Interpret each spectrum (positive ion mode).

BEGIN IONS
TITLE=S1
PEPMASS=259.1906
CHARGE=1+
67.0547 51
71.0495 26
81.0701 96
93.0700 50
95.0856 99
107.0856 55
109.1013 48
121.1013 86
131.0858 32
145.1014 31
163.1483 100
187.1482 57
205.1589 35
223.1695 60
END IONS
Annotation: C14H27O4+; most likely C14H26O4 as [M+H]+. No structure assigned. Estimated probability 0.88. Elutes at 216 s.
Fragment ions: m/z 67.0547 C5H7+ (C9H20O4 lost); m/z 71.0495 C4H7O+ (C10H20O3 lost); m/z 81.0701 C6H9+ (C8H18O4 lost); m/z 93.0700 C7H9+ (C7H18O4 lost); m/z 95.0856 C7H11+ (C7H16O4 lost); m/z 107.0856 C8H11+ (C6H16O4 lost); m/z 109.1013 C8H13+ (C6H14O4 lost); m/z 131.0858 C10H11+ (C4H16O4 lost); m/z 145.1014 C11H13+ (C3H14O4 lost); m/z 163.1483 C12H19+ (C2H8O4 lost); m/z 187.1482 C14H19+ (H8O4 lost); m/z 205.1589 C14H21O+ (3 H2O lost); m/z 223.1695 C14H23O2+ (2 H2O lost)

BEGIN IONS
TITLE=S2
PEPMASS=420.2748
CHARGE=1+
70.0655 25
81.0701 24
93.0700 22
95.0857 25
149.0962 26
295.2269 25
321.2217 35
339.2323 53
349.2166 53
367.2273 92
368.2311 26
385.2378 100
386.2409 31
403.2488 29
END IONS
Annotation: Ion formula C24H38NO5+; adduct and structure open. Class: Steroids and steroid derivatives. Estimated probability 1.00. Elutes at 230 s.
Fragment ions: m/z 81.0701 C6H9+; m/z 93.0700 C7H9+; m/z 95.0857 C7H11+; m/z 149.0962 C10H13O+; m/z 295.2269 C18H31O3+ (C6H7NO2 lost); m/z 321.2217 C23H29O+ (CH9NO4 lost); m/z 339.2323 C23H31O2+ (CH7NO3 lost); m/z 349.2166 C24H29O2+ (H9NO3 lost); m/z 367.2273 C24H31O3+ (2 H2O + NH3 lost); m/z 385.2378 C24H33O4+ (H2O + NH3 lost); m/z 403.2488 C24H35O5+ (NH3 lost)

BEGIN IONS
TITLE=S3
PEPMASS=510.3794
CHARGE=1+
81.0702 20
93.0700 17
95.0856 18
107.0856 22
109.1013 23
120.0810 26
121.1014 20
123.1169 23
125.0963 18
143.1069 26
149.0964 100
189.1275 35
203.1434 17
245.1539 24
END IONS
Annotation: Best ion formula, uncertain: C29H52NO6+. Estimated probability 0.78. Elutes at 225 s.
Fragment ions: m/z 81.0702 C6H9+; m/z 93.0700 C7H9+; m/z 95.0856 C7H11+; m/z 107.0856 C8H11+; m/z 109.1013 C8H13+; m/z 123.1169 C9H15+; m/z 125.0963 C8H13O+; m/z 143.1069 C8H15O2+; m/z 149.0964 C10H13O+; m/z 189.1275 C13H17O+; m/z 203.1434 C14H19O+; m/z 245.1539 C16H21O2+

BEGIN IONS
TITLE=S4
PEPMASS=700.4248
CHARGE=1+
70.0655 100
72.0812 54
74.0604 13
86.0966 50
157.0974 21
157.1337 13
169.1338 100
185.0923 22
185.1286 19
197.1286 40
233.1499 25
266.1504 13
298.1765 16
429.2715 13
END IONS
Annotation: C32H58N7O10+; most likely C32H57N7O10 as [M+H]+. No structure assigned. Estimated probability 0.99. Elutes at 166 s.
Fragment ions: m/z 70.0655 C4H8N+; m/z 72.0812 C4H10N+; m/z 74.0604 C3H8NO+; m/z 86.0966 C5H12N+; m/z 157.0974 C7H13N2O2+; m/z 157.1337 C8H17N2O+; m/z 169.1338 C9H17N2O+; m/z 185.0923 C8H13N2O3+; m/z 185.1286 C9H17N2O2+; m/z 197.1286 C10H17N2O2+; m/z 233.1499 C10H21N2O4+; m/z 266.1504 C13H20N3O3+; m/z 298.1765 C14H24N3O4+; m/z 429.2715 C20H37N4O6+

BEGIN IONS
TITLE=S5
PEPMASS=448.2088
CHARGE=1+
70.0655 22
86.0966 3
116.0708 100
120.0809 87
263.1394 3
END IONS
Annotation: C22H30N3O7+; most likely C22H29N3O7 as [M+H]+. No structure assigned. Class: Carboxylic acids and derivatives. Estimated probability 0.90. Elutes at 185 s.
Fragment ions: m/z 70.0655 C4H8N+; m/z 116.0708 C5H10NO2+; m/z 120.0809 C8H10N+

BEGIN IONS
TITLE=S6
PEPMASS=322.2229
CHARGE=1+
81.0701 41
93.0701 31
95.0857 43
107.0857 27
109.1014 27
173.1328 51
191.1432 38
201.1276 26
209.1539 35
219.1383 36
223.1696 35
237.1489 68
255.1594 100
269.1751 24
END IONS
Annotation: C15H32NO6+; most likely C15H28O6 as [M+NH4]+. No structure assigned. Estimated probability 0.99. Elutes at 196 s.
Fragment ions: m/z 81.0701 C6H9+; m/z 93.0701 C7H9+; m/z 95.0857 C7H11+; m/z 107.0857 C8H11+; m/z 109.1014 C8H13+; m/z 173.1328 C13H17+ (C2H15NO6 lost); m/z 191.1432 C13H19O+ (C2H13NO5 lost); m/z 209.1539 C13H21O2+ (C2H11NO4 lost); m/z 219.1383 C14H19O2+ (CH13NO4 lost); m/z 223.1696 C14H23O2+ (CH9NO4 lost); m/z 237.1489 C14H21O3+ (CH11NO3 lost); m/z 255.1594 C14H23O4+ (CH9NO2 lost); m/z 269.1751 C15H25O4+ (2 H2O + NH3 lost)

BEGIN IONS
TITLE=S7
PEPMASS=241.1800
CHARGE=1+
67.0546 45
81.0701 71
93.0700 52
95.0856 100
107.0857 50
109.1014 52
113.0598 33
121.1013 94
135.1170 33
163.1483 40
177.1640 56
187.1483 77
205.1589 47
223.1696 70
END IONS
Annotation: Ion formula C14H25O3+; adduct and structure open. Estimated probability 1.00. Elutes at 196 s.
Fragment ions: m/z 67.0546 C5H7+ (C9H18O3 lost); m/z 81.0701 C6H9+ (C8H16O3 lost); m/z 93.0700 C7H9+ (C7H16O3 lost); m/z 95.0856 C7H11+ (C7H14O3 lost); m/z 107.0857 C8H11+ (C6H14O3 lost); m/z 109.1014 C8H13+ (C6H12O3 lost); m/z 113.0598 C6H9O2+ (C8H16O lost); m/z 163.1483 C12H19+ (C2H6O3 lost); m/z 177.1640 C13H21+ (CH2O2 + H2O lost); m/z 187.1483 C14H19+ (3 H2O lost); m/z 205.1589 C14H21O+ (2 H2O lost); m/z 223.1696 C14H23O2+ (H2O lost)

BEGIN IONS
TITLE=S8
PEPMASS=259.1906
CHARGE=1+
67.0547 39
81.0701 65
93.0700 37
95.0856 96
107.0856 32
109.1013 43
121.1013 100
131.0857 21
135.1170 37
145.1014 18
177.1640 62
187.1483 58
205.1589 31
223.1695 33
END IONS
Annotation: C14H27O4+; most likely C14H26O4 as [M+H]+. No structure assigned. Estimated probability 0.90. Elutes at 189 s.
Fragment ions: m/z 67.0547 C5H7+ (C9H20O4 lost); m/z 81.0701 C6H9+ (C8H18O4 lost); m/z 93.0700 C7H9+ (C7H18O4 lost); m/z 95.0856 C7H11+ (C7H16O4 lost); m/z 107.0856 C8H11+ (C6H16O4 lost); m/z 109.1013 C8H13+ (C6H14O4 lost); m/z 131.0857 C10H11+ (C4H16O4 lost); m/z 145.1014 C11H13+ (C3H14O4 lost); m/z 177.1640 C13H21+ (CH6O4 lost); m/z 187.1483 C14H19+ (H8O4 lost); m/z 205.1589 C14H21O+ (3 H2O lost); m/z 223.1695 C14H23O2+ (2 H2O lost)

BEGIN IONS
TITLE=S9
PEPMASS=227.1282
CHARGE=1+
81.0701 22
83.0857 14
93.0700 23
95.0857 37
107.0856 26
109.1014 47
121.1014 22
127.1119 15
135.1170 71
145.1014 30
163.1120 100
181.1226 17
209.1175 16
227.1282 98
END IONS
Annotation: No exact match. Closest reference: Dodecanedioic acid, O=C(O)CCCCCCCCCCC(=O)O ([M+H]+ 231.1591), shifted by -4.0313 (-H4). That gives C12H18O4 ([M+H]+). The scaffold is a hypothesis. Elutes at 205 s.
Fragment ions: m/z 81.0701 C6H9+ (C6H10O4 lost); m/z 83.0857 C6H11+ (C6H8O4 lost); m/z 93.0700 C7H9+ (C5H10O4 lost); m/z 95.0857 C7H11+ (C5H8O4 lost); m/z 107.0856 C8H11+ (C4H8O4 lost); m/z 109.1014 C8H13+ (C4H6O4 lost); m/z 145.1014 C11H13+ (CH6O4 lost); m/z 163.1120 C11H15O+ (CH2O2 + H2O lost); m/z 181.1226 C11H17O2+ (CH2O2 lost); m/z 209.1175 C12H17O3+ (H2O lost); m/z 227.1282 C12H19O4+ precursor

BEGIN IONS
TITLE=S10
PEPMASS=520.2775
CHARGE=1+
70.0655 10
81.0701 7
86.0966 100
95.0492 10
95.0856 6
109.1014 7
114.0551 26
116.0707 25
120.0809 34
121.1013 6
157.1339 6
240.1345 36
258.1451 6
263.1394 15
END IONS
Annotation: C25H38N5O7+; most likely C25H37N5O7 as [M+H]+. No structure assigned. Class: Carboxylic acids and derivatives. Estimated probability 0.98. Elutes at 184 s.
Fragment ions: m/z 70.0655 C4H8N+; m/z 81.0701 C6H9+; m/z 86.0966 C5H12N+; m/z 95.0492 C6H7O+; m/z 95.0856 C7H11+; m/z 109.1014 C8H13+; m/z 114.0551 C5H8NO2+; m/z 116.0707 C5H10NO2+; m/z 120.0809 C8H10N+; m/z 157.1339 C8H17N2O+; m/z 240.1345 C11H18N3O3+; m/z 258.1451 C11H20N3O4+; m/z 263.1394 C14H19N2O3+

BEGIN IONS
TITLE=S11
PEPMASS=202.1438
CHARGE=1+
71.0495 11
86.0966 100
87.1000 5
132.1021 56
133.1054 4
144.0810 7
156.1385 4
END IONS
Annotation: C10H20NO3+; most likely C10H19NO3 as [M+H]+. No structure assigned. Class: Carboxylic acids and derivatives. Estimated probability 1.00. Elutes at 182 s.
Fragment ions: m/z 71.0495 C4H7O+ (C6H13NO2 lost); m/z 86.0966 C5H12N+ (C5H8O3 lost); m/z 132.1021 C6H14NO2+ (C4H6O lost); m/z 156.1385 C9H18NO+ (CH2O2 lost)

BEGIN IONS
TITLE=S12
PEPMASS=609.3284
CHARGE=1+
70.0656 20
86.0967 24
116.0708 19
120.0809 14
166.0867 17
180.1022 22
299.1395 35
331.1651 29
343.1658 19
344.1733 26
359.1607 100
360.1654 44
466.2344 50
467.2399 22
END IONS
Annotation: C33H45N4O7+; most likely C33H44N4O7 as [M+H]+. No structure assigned. Class: Tetrapyrroles and derivatives. Estimated probability 0.96. Elutes at 186 s.
Fragment ions: m/z 70.0656 C4H8N+; m/z 86.0967 C5H12N+; m/z 116.0708 C5H10NO2+; m/z 120.0809 C8H10N+; m/z 166.0867 C9H12NO2+; m/z 180.1022 C10H14NO2+; m/z 299.1395 C17H19N2O3+; m/z 331.1651 C18H23N2O4+; m/z 343.1658 C19H23N2O4+; m/z 344.1733 C19H24N2O4+•; m/z 359.1607 C19H23N2O5+; m/z 466.2344 C26H32N3O5+ (C7H13NO2 lost)

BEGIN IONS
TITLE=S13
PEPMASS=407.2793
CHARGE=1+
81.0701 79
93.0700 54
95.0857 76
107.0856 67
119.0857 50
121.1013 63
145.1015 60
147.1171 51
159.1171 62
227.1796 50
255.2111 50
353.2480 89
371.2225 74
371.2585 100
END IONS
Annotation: C24H39O5+; most likely C24H38O5 as [M+H]+. No structure assigned. Estimated probability 0.83. Elutes at 212 s.
Fragment ions: m/z 81.0701 C6H9+; m/z 93.0700 C7H9+; m/z 95.0857 C7H11+; m/z 107.0856 C8H11+; m/z 119.0857 C9H11+; m/z 145.1015 C11H13+; m/z 147.1171 C11H15+; m/z 159.1171 C12H15+; m/z 227.1796 C17H23+ (C7H16O5 lost); m/z 255.2111 C19H27+ (C5H12O5 lost); m/z 353.2480 C24H33O2+ (3 H2O lost); m/z 371.2585 C24H35O3+ (2 H2O lost)

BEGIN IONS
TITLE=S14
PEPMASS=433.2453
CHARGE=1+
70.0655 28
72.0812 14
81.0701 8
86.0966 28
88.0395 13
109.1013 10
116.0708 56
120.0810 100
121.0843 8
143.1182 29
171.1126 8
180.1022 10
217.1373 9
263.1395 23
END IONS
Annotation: C22H33N4O5+; most likely C22H32N4O5 as [M+H]+. No structure assigned. Estimated probability 0.93. Elutes at 170 s.
Ranked candidates for C22H32N4O5 [M+H]+: CC(N)C(=O)NC(C(=O)NC(Cc1ccccc1)C(=O)N1CCCC1C(=O)O)C(C)C (in silico) (0.14); other (0.86)
Fragment ions: m/z 70.0655 C4H8N+; m/z 72.0812 C4H10N+; m/z 81.0701 C6H9+; m/z 86.0966 C5H12N+; m/z 88.0395 C3H6NO2+; m/z 109.1013 C8H13+; m/z 116.0708 C5H10NO2+; m/z 120.0810 C8H10N+; m/z 143.1182 C7H15N2O+; m/z 171.1126 C8H15N2O2+; m/z 180.1022 C10H14NO2+; m/z 263.1395 C14H19N2O3+ (C8H14N2O2 lost)

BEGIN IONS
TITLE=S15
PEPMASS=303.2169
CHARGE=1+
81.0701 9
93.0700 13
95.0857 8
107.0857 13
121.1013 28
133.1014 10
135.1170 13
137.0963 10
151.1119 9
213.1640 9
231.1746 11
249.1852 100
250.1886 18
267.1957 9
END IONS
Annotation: Level 3: related to the [M+H]+ ion of 13,14-dihydro Prostaglandin F1-alpha, CCCCCC(O)CCC1C(O)CC(O)C1CCCCCCC(=O)O, with -C4H8 (-56.0626 Da). That gives C16H30O5 ([M+H]+). The formula is firmer than the structure. Elutes at 226 s.
Fragment ions: m/z 81.0701 C6H9+; m/z 93.0700 C7H9+; m/z 95.0857 C7H11+; m/z 107.0857 C8H11+ (C8H20O5 lost); m/z 213.1640 C16H21+ (H10O5 lost); m/z 231.1746 C16H23O+ (H8O4 lost); m/z 249.1852 C16H25O2+ (3 H2O lost); m/z 267.1957 C16H27O3+ (2 H2O lost)

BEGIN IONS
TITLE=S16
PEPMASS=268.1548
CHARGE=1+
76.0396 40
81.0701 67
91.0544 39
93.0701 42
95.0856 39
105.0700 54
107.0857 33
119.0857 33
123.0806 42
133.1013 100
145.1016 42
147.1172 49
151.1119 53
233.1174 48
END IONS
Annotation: Best ion formula, uncertain: C14H22NO4+. This ion alone may not settle the call. Estimated probability 0.86. Elutes at 166 s.
Fragment ions: m/z 76.0396 C2H6NO2+ (C12H16O2 lost); m/z 81.0701 C6H9+ (C8H13NO4 lost); m/z 91.0544 C7H7+ (C7H15NO4 lost); m/z 93.0701 C7H9+ (C7H13NO4 lost); m/z 95.0856 C7H11+ (C7H11NO4 lost); m/z 105.0700 C8H9+ (C6H13NO4 lost); m/z 107.0857 C8H11+ (C6H11NO4 lost); m/z 119.0857 C9H11+ (C5H11NO4 lost); m/z 123.0806 C8H11O+ (C6H11NO3 lost); m/z 145.1016 C11H13+ (C3H9NO4 lost); m/z 147.1172 C11H15+ (C3H7NO4 lost); m/z 151.1119 C10H15O+ (C4H7NO3 lost); m/z 233.1174 C14H17O3+ (H2O + NH3 lost)

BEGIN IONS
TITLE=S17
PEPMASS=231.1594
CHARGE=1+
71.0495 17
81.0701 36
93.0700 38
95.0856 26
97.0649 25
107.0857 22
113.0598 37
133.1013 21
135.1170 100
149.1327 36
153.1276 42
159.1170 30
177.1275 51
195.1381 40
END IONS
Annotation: C12H23O4+; most likely C12H22O4 as [M+H]+. No structure assigned. Estimated probability 0.93. Elutes at 179 s.
Fragment ions: m/z 71.0495 C4H7O+ (C8H16O3 lost); m/z 81.0701 C6H9+ (C6H14O4 lost); m/z 93.0700 C7H9+ (C5H14O4 lost); m/z 95.0856 C7H11+ (C5H12O4 lost); m/z 97.0649 C6H9O+ (C6H14O3 lost); m/z 107.0857 C8H11+ (C4H12O4 lost); m/z 113.0598 C6H9O2+ (C6H14O2 lost); m/z 149.1327 C11H17+ (CH6O4 lost); m/z 153.1276 C10H17O+ (C2H6O3 lost); m/z 159.1170 C12H15+ (H8O4 lost); m/z 177.1275 C12H17O+ (3 H2O lost); m/z 195.1381 C12H19O2+ (2 H2O lost)

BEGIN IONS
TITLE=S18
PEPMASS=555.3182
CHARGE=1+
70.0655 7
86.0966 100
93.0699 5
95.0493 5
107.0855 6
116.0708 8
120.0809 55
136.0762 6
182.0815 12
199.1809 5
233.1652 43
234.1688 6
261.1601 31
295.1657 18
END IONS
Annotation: Ion formula C30H43N4O6+; adduct and structure open. Estimated probability 1.00. Elutes at 188 s.
Fragment ions: m/z 70.0655 C4H8N+; m/z 86.0966 C5H12N+; m/z 93.0699 C7H9+; m/z 95.0493 C6H7O+; m/z 107.0855 C8H11+; m/z 116.0708 C5H10NO2+; m/z 120.0809 C8H10N+; m/z 136.0762 C8H10NO+; m/z 182.0815 C9H12NO3+; m/z 199.1809 C11H23N2O+; m/z 233.1652 C14H21N2O+; m/z 261.1601 C15H21N2O2+; m/z 295.1657 C15H23N2O4+

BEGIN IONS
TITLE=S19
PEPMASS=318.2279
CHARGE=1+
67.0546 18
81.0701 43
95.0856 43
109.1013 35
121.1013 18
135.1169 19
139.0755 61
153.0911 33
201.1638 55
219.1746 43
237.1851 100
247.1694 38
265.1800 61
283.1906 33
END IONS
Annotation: C16H32NO5+; most likely C16H28O5 as [M+NH4]+. No structure assigned. Estimated probability 0.99. Elutes at 232 s.
Fragment ions: m/z 67.0546 C5H7+; m/z 81.0701 C6H9+; m/z 95.0856 C7H11+; m/z 109.1013 C8H13+; m/z 139.0755 C8H11O2+ (C8H21NO3 lost); m/z 153.0911 C9H13O2+ (C7H19NO3 lost); m/z 201.1638 C15H21+ (CH11NO5 lost); m/z 219.1746 C15H23O+ (CH9NO4 lost); m/z 237.1851 C15H25O2+ (CH7NO3 lost); m/z 247.1694 C16H23O2+ (H9NO3 lost); m/z 265.1800 C16H25O3+ (2 H2O + NH3 lost); m/z 283.1906 C16H27O4+ (H2O + NH3 lost)

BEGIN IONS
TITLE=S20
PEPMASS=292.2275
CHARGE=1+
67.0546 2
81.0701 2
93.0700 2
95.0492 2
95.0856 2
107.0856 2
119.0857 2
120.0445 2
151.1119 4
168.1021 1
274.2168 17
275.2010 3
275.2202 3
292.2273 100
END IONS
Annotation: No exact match. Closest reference: FA 18:2;O3 ([M+H-2H2O]+ 293.2111), shifted by -0.9840 (+HN -O). That gives C18H30NO2+. The link is tentative. Elutes at 203 s.
Fragment ions: m/z 67.0546 C5H7+; m/z 81.0701 C6H9+; m/z 93.0700 C7H9+ (C11H21NO2 lost); m/z 95.0492 C6H7O+ (C12H23NO lost); m/z 95.0856 C7H11+ (C11H19NO2 lost); m/z 107.0856 C8H11+ (C10H19NO2 lost); m/z 119.0857 C9H11+ (C9H19NO2 lost); m/z 151.1119 C10H15O+ (C8H15NO lost); m/z 274.2168 C18H28NO+ (H2O lost); m/z 275.2010 C18H27O2+ (NH3 lost); m/z 292.2273 C18H30NO2+ precursor

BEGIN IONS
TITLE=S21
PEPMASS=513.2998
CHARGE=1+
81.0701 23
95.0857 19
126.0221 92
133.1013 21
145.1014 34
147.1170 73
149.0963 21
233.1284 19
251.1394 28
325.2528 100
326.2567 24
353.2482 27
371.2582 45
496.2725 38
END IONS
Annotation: Best ion formula, uncertain: C26H45N2O6S+. Estimated probability 0.75. Elutes at 220 s.
Fragment ions: m/z 81.0701 C6H9+; m/z 95.0857 C7H11+; m/z 126.0221 C2H8NO3S+; m/z 145.1014 C11H13+; m/z 147.1170 C11H15+; m/z 149.0963 C10H13O+; m/z 233.1284 C13H17N2O2+; m/z 251.1394 C13H19N2O3+; m/z 325.2528 C23H33O+ (C3H12N2O5S lost); m/z 371.2582 C24H35O3+ (C2H10N2O3S lost); m/z 496.2725 C26H42NO6S+ (NH3 lost)

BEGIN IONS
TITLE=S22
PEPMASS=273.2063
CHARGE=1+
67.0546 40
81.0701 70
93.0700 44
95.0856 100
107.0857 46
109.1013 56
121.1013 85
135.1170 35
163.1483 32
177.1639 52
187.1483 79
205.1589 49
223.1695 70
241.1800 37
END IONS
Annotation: Ion formula C15H29O4+; adduct and structure open. This ion alone may not settle the call. Estimated probability 0.97. Elutes at 198 s.
Fragment ions: m/z 67.0546 C5H7+; m/z 81.0701 C6H9+ (C9H20O4 lost); m/z 93.0700 C7H9+ (C8H20O4 lost); m/z 95.0856 C7H11+ (C8H18O4 lost); m/z 107.0857 C8H11+ (C7H18O4 lost); m/z 109.1013 C8H13+ (C7H16O4 lost); m/z 163.1483 C12H19+ (C3H10O4 lost); m/z 177.1639 C13H21+ (C2H8O4 lost); m/z 187.1483 C14H19+ (CH10O4 lost); m/z 205.1589 C14H21O+ (CH8O3 lost); m/z 223.1695 C14H23O2+ (CH6O2 lost); m/z 241.1800 C14H25O3+ (CH4O lost)

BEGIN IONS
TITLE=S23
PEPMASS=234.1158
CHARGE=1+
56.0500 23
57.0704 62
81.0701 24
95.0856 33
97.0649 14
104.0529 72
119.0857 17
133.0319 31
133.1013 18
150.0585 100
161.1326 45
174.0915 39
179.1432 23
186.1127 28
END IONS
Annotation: C10H20NO3S+; most likely C10H19NO3S as [M+H]+. No structure assigned. Class: Carboxylic acids and derivatives. Estimated probability 0.97. Elutes at 173 s.
Fragment ions: m/z 56.0500 C3H6N+ (C7H14O3S lost); m/z 57.0704 C4H9+ (C6H11NO3S lost); m/z 81.0701 C6H9+ (C4H11NO3S lost); m/z 95.0856 C7H11+ (C3H9NO3S lost); m/z 97.0649 C6H9O+ (C4H11NO2S lost); m/z 104.0529 C4H10NS+ (C6H10O3 lost); m/z 119.0857 C9H11+ (CH9NO3S lost); m/z 133.0319 C5H9O2S+ (C5H11NO lost); m/z 150.0585 C5H12NO2S+ (C5H8O lost); m/z 186.1127 C9H16NO3+ (CH4S lost)

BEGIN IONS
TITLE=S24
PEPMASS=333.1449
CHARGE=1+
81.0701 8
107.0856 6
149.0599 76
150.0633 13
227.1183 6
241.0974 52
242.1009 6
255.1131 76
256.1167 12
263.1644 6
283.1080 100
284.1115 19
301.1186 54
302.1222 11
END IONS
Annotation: C17H21N2O5+; most likely C17H20N2O5 as [M+H]+. No structure assigned. Estimated probability 0.91. Elutes at 190 s.
Fragment ions: m/z 81.0701 C6H9+; m/z 107.0856 C8H11+; m/z 149.0599 C9H9O2+ (C8H12N2O3 lost); m/z 227.1183 C14H15N2O+ (C3H6O4 lost); m/z 241.0974 C14H13N2O2+ (C3H8O3 lost); m/z 255.1131 C15H15N2O2+ (C2H6O3 lost); m/z 283.1080 C16H15N2O3+ (CH6O2 lost); m/z 301.1186 C16H17N2O4+ (CH4O lost)

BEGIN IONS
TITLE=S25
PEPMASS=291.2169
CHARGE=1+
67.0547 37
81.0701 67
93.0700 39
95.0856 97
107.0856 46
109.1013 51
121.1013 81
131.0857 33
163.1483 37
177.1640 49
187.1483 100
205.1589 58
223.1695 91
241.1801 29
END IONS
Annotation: Ion formula C15H31O5+; adduct and structure open. Estimated probability 0.99. Elutes at 198 s.
Fragment ions: m/z 67.0547 C5H7+; m/z 81.0701 C6H9+; m/z 93.0700 C7H9+ (C8H22O5 lost); m/z 95.0856 C7H11+ (C8H20O5 lost); m/z 107.0856 C8H11+ (C7H20O5 lost); m/z 109.1013 C8H13+ (C7H18O5 lost); m/z 131.0857 C10H11+ (C5H20O5 lost); m/z 163.1483 C12H19+ (C3H12O5 lost); m/z 177.1640 C13H21+ (C2H10O5 lost); m/z 187.1483 C14H19+ (CH12O5 lost); m/z 205.1589 C14H21O+ (CH10O4 lost); m/z 223.1695 C14H23O2+ (CH8O3 lost); m/z 241.1801 C14H25O3+ (CH6O2 lost)

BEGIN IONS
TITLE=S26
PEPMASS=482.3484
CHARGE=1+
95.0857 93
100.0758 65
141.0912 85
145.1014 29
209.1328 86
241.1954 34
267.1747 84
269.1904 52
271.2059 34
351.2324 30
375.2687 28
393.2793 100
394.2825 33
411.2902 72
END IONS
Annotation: Ion formula C27H48NO6+; adduct and structure open. Class: Steroids and steroid derivatives. Estimated probability 0.98. Elutes at 221 s.
Fragment ions: m/z 95.0857 C7H11+; m/z 141.0912 C8H13O2+; m/z 145.1014 C11H13+; m/z 209.1328 C16H17+; m/z 241.1954 C18H25+; m/z 351.2324 C24H31O2+ (C3H17NO4 lost); m/z 393.2793 C27H37O2+ (H11NO4 lost); m/z 411.2902 C27H39O3+ (H9NO3 lost)

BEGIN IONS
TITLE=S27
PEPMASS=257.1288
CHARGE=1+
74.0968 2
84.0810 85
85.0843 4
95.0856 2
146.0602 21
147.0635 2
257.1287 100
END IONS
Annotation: Ion formula C15H17N2O2+; adduct and structure open. Estimated probability 0.99. Elutes at 184 s.
Fragment ions: m/z 84.0810 C5H10N+ (C10H7NO2 lost); m/z 146.0602 C9H8NO+ (C6H9NO lost); m/z 257.1287 C15H17N2O2+ precursor

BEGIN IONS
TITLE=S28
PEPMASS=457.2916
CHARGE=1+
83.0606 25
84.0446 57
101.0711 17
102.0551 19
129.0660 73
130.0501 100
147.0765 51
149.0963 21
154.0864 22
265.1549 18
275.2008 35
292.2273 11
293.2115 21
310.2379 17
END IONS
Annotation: C23H41N2O7+; most likely C23H40N2O7 as [M+H]+. No structure assigned. Class: Carboxylic acids and derivatives. Estimated probability 0.96. Elutes at 220 s.
Fragment ions: m/z 83.0606 C4H7N2+; m/z 84.0446 C4H6NO+; m/z 101.0711 C4H9N2O+; m/z 102.0551 C4H8NO2+; m/z 129.0660 C5H9N2O2+; m/z 130.0501 C5H8NO3+; m/z 147.0765 C5H11N2O3+; m/z 149.0963 C10H13O+; m/z 154.0864 C8H12NO2+; m/z 265.1549 C14H21N2O3+ (C9H20O4 lost); m/z 275.2008 C18H27O2+ (C5H14N2O5 lost); m/z 292.2273 C18H30NO2+ (C5H11NO5 lost); m/z 293.2115 C18H29O3+ (C5H12N2O4 lost); m/z 310.2379 C18H32NO3+ (C5H9NO4 lost)

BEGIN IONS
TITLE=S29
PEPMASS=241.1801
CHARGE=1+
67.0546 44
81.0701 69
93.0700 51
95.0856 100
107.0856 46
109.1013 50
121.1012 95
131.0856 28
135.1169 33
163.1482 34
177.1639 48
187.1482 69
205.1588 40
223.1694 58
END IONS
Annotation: Ion formula C14H25O3+; adduct and structure open. Estimated probability 1.00. Elutes at 172 s.
Fragment ions: m/z 67.0546 C5H7+ (C9H18O3 lost); m/z 81.0701 C6H9+ (C8H16O3 lost); m/z 93.0700 C7H9+ (C7H16O3 lost); m/z 95.0856 C7H11+ (C7H14O3 lost); m/z 107.0856 C8H11+ (C6H14O3 lost); m/z 109.1013 C8H13+ (C6H12O3 lost); m/z 131.0856 C10H11+ (C4H14O3 lost); m/z 163.1482 C12H19+ (C2H6O3 lost); m/z 177.1639 C13H21+ (CH2O2 + H2O lost); m/z 187.1482 C14H19+ (3 H2O lost); m/z 205.1588 C14H21O+ (2 H2O lost); m/z 223.1694 C14H23O2+ (H2O lost)

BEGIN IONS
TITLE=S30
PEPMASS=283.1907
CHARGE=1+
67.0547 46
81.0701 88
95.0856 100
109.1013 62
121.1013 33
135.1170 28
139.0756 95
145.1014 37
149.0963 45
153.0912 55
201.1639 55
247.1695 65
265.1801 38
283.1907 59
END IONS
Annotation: Ion formula C16H27O4+; adduct and structure open. Estimated probability 0.99. Elutes at 232 s.
Fragment ions: m/z 67.0547 C5H7+; m/z 81.0701 C6H9+; m/z 95.0856 C7H11+ (C9H16O4 lost); m/z 109.1013 C8H13+ (C8H14O4 lost); m/z 139.0756 C8H11O2+ (C8H16O2 lost); m/z 145.1014 C11H13+ (C5H14O4 lost); m/z 149.0963 C10H13O+ (C6H14O3 lost); m/z 153.0912 C9H13O2+ (C7H14O2 lost); m/z 201.1639 C15H21+ (CH6O4 lost); m/z 247.1695 C16H23O2+ (2 H2O lost); m/z 265.1801 C16H25O3+ (H2O lost); m/z 283.1907 C16H27O4+ precursor

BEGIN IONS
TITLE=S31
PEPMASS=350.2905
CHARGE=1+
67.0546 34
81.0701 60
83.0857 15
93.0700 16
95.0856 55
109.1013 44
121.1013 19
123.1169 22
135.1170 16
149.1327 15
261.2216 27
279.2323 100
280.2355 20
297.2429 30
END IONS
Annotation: C18H40NO5+; most likely C18H36O5 as [M+NH4]+. No structure assigned. Class: Fatty Acyls. Estimated probability 0.93. Elutes at 221 s.
Ranked candidates for C18H36O5 [M+NH4]+: Isophloionolic acid, O=C(O)CCCCCCCC(O)C(O)CCCCCCCCO (0.19); other (0.81)
Fragment ions: m/z 67.0546 C5H7+; m/z 81.0701 C6H9+; m/z 83.0857 C6H11+; m/z 93.0700 C7H9+; m/z 95.0856 C7H11+; m/z 109.1013 C8H13+; m/z 123.1169 C9H15+; m/z 149.1327 C11H17+; m/z 261.2216 C18H29O+ (H11NO4 lost); m/z 279.2323 C18H31O2+ (H9NO3 lost); m/z 297.2429 C18H33O3+ (2 H2O + NH3 lost)

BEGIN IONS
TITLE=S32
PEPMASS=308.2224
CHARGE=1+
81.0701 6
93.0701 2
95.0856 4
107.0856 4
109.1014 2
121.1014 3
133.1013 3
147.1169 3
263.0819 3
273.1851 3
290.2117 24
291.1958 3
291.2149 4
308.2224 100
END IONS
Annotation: Ion formula C18H30NO3+; adduct and structure open. Estimated probability 0.99. Elutes at 202 s.
Fragment ions: m/z 81.0701 C6H9+; m/z 93.0701 C7H9+; m/z 95.0856 C7H11+; m/z 107.0856 C8H11+; m/z 109.1014 C8H13+ (C10H17NO3 lost); m/z 147.1169 C11H15+ (C7H15NO3 lost); m/z 273.1851 C18H25O2+ (H2O + NH3 lost); m/z 290.2117 C18H28NO2+ (H2O lost); m/z 291.1958 C18H27O3+ (NH3 lost); m/z 308.2224 C18H30NO3+ precursor

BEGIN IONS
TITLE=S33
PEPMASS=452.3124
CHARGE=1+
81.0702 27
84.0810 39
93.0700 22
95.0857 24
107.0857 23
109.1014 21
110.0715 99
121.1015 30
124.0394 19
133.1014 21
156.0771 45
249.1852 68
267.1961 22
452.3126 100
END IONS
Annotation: C24H42N3O5+; most likely C24H41N3O5 as [M+H]+. No structure assigned. Estimated probability 0.83. Elutes at 208 s.
Ranked candidates for C24H41N3O5 [M+H]+: O=C(O)CCCCCCCCCCCCCCCCC(=O)NC(Cc1cnc[nH]1)C(=O)O (in silico) (0.12); O=C(CCCCCCCC1OC1CCCCCCCCO)NC(Cc1cnc[nH]1)C(=O)O (in silico) (0.04); other (0.84)
Fragment ions: m/z 81.0702 C6H9+; m/z 84.0810 C5H10N+; m/z 93.0700 C7H9+; m/z 95.0857 C7H11+; m/z 107.0857 C8H11+; m/z 109.1014 C8H13+; m/z 110.0715 C5H8N3+; m/z 124.0394 C6H6NO2+; m/z 156.0771 C6H10N3O2+; m/z 249.1852 C16H25O2+; m/z 267.1961 C16H27O3+ (C8H15N3O2 lost); m/z 452.3126 C24H42N3O5+ precursor

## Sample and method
Species: Mus musculus
MS platform: Q Exactive
Study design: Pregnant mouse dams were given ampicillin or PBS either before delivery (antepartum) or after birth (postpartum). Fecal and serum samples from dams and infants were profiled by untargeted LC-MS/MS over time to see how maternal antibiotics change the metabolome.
Method: C18 positive mode DDA Q Exactive
Material: feces
Dataset: Maternal Infant Mouse Antibiotics
Keywords: antibiotics, milk
MassIVE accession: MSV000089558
